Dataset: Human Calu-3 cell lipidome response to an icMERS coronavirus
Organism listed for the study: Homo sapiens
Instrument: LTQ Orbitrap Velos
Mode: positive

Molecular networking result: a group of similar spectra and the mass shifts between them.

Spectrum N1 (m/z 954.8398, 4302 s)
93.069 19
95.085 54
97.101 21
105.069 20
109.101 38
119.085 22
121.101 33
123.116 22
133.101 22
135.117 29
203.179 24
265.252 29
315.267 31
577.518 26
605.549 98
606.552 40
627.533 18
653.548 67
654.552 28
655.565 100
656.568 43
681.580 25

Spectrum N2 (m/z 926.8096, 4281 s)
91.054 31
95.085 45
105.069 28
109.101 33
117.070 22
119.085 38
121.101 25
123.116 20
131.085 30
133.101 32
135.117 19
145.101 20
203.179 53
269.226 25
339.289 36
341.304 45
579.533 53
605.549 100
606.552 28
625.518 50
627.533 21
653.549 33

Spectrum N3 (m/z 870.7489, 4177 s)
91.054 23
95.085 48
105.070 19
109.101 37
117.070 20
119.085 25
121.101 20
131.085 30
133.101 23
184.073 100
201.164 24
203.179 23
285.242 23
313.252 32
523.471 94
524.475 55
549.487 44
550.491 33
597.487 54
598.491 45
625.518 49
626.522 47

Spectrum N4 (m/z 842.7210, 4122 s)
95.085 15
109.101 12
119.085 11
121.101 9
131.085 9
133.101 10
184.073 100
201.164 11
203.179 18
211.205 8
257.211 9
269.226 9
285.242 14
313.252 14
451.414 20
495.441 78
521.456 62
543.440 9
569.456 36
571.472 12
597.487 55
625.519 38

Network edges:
N2 vs N3: delta m/z 56.061, +C4H8
N1 vs N2: delta m/z 28.030, +C2H4
N3 vs N4: delta m/z 28.028, +C2H4

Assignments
N2: Fragment formulas: 625.518 C41H69O4+, 605.549 C39H73O4+, 579.533 C37H71O4+, 341.304 C21H41O3+, 203.179 C15H23+, 95.085 C7H11+. Level 3: TG 56:5 | C59H104O6 | [M+NH4]+.
N3: Level 3: TG 52:5 | C55H96O6 | [M+NH4]+.
N1: Fragments: 655.565 C43H75O4+, 653.548 C43H73O4+, 605.549 C39H73O4+, 95.085 C7H11+. Lipid: TG 58:5 (C61H108O6, [M+NH4]+).
N4: Lipid: TG 50:5 (C53H92O6, [M+NH4]+).
